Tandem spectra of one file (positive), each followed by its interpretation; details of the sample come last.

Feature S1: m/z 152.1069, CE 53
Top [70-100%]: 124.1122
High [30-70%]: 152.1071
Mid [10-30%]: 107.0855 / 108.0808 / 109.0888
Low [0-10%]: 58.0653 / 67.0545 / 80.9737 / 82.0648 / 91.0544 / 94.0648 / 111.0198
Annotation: Main product ions: 124.1122 C8H14N+, 108.0808 C7H10N+. C9H14NO+; most likely C9H13NO as [M+H]+. No structure assigned. Estimated probability 0.84. Eluted at 105 s.

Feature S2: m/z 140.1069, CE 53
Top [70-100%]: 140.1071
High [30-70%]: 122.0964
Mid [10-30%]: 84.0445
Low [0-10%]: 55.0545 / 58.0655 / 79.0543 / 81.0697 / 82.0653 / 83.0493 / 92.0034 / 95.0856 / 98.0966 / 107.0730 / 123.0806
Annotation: Peaks explained: 122.0964 C8H12N+, 84.0445 C4H6NO+. Composition C8H14NO+; not identified further. Estimated probability 1.00. Eluted at 63 s.

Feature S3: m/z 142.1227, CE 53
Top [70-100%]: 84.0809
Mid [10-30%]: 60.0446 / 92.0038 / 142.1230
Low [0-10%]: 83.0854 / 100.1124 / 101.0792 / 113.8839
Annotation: Fragments: 100.1124 C6H14N+, 84.0809 C5H10N+, 83.0854 C6H11+, 60.0446 C2H6NO+. C8H16NO+; most likely C8H15NO as [M+H]+. No structure assigned. Estimated probability 0.93. Eluted at 161 s.
Chance of each structure for C8H15NO [M+H]+: Pelletierine, CC(=O)CC1CCCCN1 (27%); Hygrine, CC(=O)CC1CCCN1C (7%); 3-prop-2-enoxypiperidine, C=CCOC1CCCNC1 (5%); none of these (61%)

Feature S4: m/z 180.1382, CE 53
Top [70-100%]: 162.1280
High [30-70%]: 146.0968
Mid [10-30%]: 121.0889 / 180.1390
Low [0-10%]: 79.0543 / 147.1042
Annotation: Composition C11H18NO+; not identified further. Estimated probability 1.00. Eluted at 212 s.

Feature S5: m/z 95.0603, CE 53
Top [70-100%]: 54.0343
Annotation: Composition C5H7N2+; not identified further. Estimated probability 1.00. Eluted at 69 s.

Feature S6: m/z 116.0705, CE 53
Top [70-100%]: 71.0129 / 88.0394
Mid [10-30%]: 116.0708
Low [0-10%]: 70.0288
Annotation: Peaks explained: 88.0394 C3H6NO2+, 71.0129 C3H3O2+, 70.0288 C3H4NO+. C5H10NO2+; most likely C5H9NO2 as [M+H]+. No structure assigned. Estimated probability 0.94. Eluted at 72 s.

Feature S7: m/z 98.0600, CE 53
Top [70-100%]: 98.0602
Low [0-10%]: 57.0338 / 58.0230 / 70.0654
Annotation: Composition C5H8NO+; not identified further. Estimated probability 0.97. Eluted at 153 s.

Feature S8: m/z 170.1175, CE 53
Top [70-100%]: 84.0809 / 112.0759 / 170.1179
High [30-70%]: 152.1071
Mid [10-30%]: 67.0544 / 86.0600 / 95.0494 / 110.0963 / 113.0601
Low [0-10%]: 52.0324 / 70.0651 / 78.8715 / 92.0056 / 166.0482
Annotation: Composition C9H16NO2+; not identified further. Estimated probability 1.00. Eluted at 66 s.

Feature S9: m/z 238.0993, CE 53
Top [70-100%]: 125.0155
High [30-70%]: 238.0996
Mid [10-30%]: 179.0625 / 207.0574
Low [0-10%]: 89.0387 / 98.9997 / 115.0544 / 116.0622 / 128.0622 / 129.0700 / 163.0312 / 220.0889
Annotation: C13H16ClNO, seen as [M+H]+. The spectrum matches Ketamine, CNC1(c2ccccc2Cl)CCCCC1=O (MSI level 2). Belongs to Benzenoids > Benzene and substituted derivatives. Eluted at 241 s.

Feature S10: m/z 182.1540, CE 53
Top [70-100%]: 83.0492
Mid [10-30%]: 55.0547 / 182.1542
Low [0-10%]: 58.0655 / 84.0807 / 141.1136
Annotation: Fragment formulas: 84.0807 C5H10N+, 83.0492 C5H7O+, 55.0547 C4H7+. Composition C11H20NO+; not identified further. Estimated probability 0.99. Eluted at 189 s.

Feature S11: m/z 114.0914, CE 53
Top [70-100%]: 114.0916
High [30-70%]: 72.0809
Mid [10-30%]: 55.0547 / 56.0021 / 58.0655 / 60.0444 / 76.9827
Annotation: Composition C6H12NO+; not identified further. Estimated probability 1.00. Eluted at 144 s.
Chance of each structure for C6H11NO [M+H]+: 2,4,4-Trimethyl-2-oxazoline, CC1=NC(C)(C)CO1 (13%); none of these (87%)

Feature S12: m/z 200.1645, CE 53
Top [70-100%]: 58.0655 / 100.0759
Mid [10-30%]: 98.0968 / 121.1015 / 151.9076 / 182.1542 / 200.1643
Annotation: Composition C11H22NO2+; not identified further. Estimated probability 0.96. Eluted at 248 s.
Chance of each structure for C11H21NO2 [M+H]+: 1-(4-hydroxy-2,2,6,6-tetramethylpiperidin-1-yl)ethanone, CC(=O)N1C(C)(C)CC(O)CC1(C)C (8%); CC1C(O)CC2(O)C(C)CN(C)CC12 (3%); CC1(C)CC(O)CC(C)(C)N1CC=O (in silico) (3%); none of these (86%)

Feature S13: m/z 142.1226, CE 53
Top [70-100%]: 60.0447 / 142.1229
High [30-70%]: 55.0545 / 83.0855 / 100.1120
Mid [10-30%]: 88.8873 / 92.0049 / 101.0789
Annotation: Composition C8H16NO+; not identified further. Estimated probability 0.99. Eluted at 138 s.

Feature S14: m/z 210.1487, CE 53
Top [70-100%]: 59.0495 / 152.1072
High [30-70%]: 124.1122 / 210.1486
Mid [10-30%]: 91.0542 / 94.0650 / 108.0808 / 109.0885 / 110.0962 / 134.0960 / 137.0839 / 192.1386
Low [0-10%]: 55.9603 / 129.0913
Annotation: Composition C12H20NO2+; not identified further. Estimated probability 0.99. Eluted at 89 s.

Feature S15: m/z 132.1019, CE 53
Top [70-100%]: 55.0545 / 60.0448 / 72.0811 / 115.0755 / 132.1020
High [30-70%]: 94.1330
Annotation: C6H14NO2+; most likely C6H13NO2 as [M+H]+. No structure assigned. Estimated probability 0.88. Eluted at 170 s.

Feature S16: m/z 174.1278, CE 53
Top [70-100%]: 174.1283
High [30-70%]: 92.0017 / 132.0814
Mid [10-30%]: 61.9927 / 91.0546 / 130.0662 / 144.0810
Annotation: Fragments: 144.0810 C10H10N+, 132.0814 C9H10N+, 91.0546 C7H7+. Composition C12H16N+; not identified further. Estimated probability 1.00. Eluted at 225 s.

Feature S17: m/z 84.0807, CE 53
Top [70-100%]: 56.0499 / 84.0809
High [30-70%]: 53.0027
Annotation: Composition C5H10N+; not identified further. Estimated probability 1.00. Eluted at 166 s.
Chance of each structure for C5H11NO [M+H-H2O]+: Isovaleramide, CC(C)CC(N)=O (20%); N-Butylformamide, CCCCNC=O (5%); none of these (75%)

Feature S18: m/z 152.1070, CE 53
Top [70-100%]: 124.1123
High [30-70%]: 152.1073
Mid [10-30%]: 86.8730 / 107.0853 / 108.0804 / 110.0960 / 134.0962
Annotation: Composition C9H14NO+; not identified further. Estimated probability 0.99. Eluted at 128 s.

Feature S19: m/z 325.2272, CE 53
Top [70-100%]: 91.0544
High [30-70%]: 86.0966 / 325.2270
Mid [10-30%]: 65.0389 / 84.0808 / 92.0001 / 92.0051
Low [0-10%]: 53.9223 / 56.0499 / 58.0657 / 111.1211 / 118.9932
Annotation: [M]+ of Denatonium (C21H29N2O); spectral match. c1(C[N+](CC)(CC)CC(=O)Nc2c(C)cccc2C)ccccc1 No standard was run, so an isomer is possible. Eluted at 219 s.

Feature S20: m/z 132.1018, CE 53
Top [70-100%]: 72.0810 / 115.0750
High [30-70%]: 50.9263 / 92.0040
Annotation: Composition C6H14NO2+; not identified further. Estimated probability 0.99. Eluted at 192 s.

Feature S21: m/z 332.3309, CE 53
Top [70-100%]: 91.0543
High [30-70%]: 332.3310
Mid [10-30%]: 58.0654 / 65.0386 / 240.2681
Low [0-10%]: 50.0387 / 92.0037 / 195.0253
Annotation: Benzyl-dimethyl-tetradecylammonium, CCCCCCCCCCCCCC[N+](C)(C)Cc1ccccc1 or a close isomer (C23H42N, [M]+). Class: Benzene and substituted derivatives. Estimated probability 0.93. Eluted at 193 s.
Chance of each structure for C23H42N [M]+: Benzyl-dimethyl-tetradecylammonium, CCCCCCCCCCCCCC[N+](C)(C)Cc1ccccc1 (93%); none of these (7%)

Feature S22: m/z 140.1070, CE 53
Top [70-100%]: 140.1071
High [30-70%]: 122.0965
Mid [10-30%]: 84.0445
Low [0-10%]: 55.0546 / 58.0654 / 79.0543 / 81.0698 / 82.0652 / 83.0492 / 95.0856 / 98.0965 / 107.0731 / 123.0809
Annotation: Peaks explained: 122.0965 C8H12N+, 98.0965 C6H12N+, 84.0445 C4H6NO+. C8H14NO+; most likely C8H13NO as [M+H]+. No structure assigned. Estimated probability 0.97. Eluted at 85 s.
Chance of each structure for C8H13NO [M+H]+: 5-imino-3,3-dimethylcyclohexan-1-one, CC1(C)CC(=N)CC(=O)C1 (23%); CC1=NC(C)(C)CC(=O)C1 (in silico) (6%); 4,4-dimethyl-3,5-dihydro-1H-azepin-2-one, CC1(C)CC=CNC(=O)C1 (3%); none of these (68%)

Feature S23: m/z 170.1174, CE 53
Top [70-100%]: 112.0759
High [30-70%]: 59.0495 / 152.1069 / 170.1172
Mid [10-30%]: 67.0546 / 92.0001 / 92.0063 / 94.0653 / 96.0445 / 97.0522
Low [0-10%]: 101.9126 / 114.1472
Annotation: C9H16NO2+; most likely C9H15NO2 as [M+H]+. No structure assigned. Estimated probability 0.96. Eluted at 99 s.

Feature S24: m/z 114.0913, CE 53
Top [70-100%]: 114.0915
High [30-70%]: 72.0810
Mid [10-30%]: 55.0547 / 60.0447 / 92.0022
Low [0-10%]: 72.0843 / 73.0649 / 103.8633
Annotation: Fragments: 72.0810 C4H10N+, 60.0447 C2H6NO+. Composition C6H12NO+; not identified further. Estimated probability 1.00. Eluted at 121 s.
Chance of each structure for C6H11NO [M+H]+: 2,4,4-Trimethyl-2-oxazoline, CC1=NC(C)(C)CO1 (13%); none of these (87%)

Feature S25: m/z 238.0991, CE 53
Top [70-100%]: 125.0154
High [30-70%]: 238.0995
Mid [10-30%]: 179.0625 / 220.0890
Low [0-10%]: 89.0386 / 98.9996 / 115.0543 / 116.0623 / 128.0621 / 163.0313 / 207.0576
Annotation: Neutral formula C13H16ClNO ([M+H]+); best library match Ketamine, SMILES CNC1(c2ccccc2Cl)CCCCC1=O. Eluted at 196 s.

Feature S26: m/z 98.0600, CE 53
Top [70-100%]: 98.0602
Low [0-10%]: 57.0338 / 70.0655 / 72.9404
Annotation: Composition C5H8NO+; not identified further. Estimated probability 0.98. Eluted at 199 s.

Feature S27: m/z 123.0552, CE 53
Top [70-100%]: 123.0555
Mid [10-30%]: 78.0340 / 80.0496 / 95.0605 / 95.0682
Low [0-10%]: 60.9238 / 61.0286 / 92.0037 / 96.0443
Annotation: C6H7N2O+; most likely C6H6N2O as [M+H]+. No structure assigned. Estimated probability 0.96. Eluted at 76 s.
Chance of each structure for C6H6N2O [M+H]+: Nicotinamide, NC(=O)c1cccnc1 (5%); 2-amino-4-iminocyclohexa-2,5-dien-1-one, N=C1C=CC(=O)C(N)=C1 (5%); Isonicotinamide, NC(=O)c1ccncc1 (5%); 4,5-dihydro-1H-pyrrolo[3,4-b]pyrrol-6-one, O=C1NCc2cc[nH]c21 (3%); none of these (82%)

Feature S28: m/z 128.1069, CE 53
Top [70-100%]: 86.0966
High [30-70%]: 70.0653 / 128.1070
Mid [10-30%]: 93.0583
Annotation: Assigned ions: 86.0966 C5H12N+, 70.0653 C4H8N+. Composition C7H14NO+; not identified further. Estimated probability 1.00. Eluted at 109 s.
Chance of each structure for C7H13NO [M+H]+: 1-acetylpiperidine, CC(=O)N1CCCCC1 (25%); none of these (75%)

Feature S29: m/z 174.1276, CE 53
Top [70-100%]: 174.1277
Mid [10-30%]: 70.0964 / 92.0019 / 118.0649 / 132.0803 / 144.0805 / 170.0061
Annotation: Main product ions: 144.0805 C10H10N+, 132.0803 C9H10N+. Composition C12H16N+; not identified further. Estimated probability 1.00. Eluted at 106 s.
Chance of each structure for C12H15N [M+H]+: 2,2,4-Trimethyl-1,2-dihydroquinoline, CC1=CC(C)(C)Nc2ccccc21 (45%); none of these (55%)

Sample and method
MS platform: Thermo Q Exactive Orbitrap
Study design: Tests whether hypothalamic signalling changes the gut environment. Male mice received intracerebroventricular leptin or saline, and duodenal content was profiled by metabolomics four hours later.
Run type: blank
Title: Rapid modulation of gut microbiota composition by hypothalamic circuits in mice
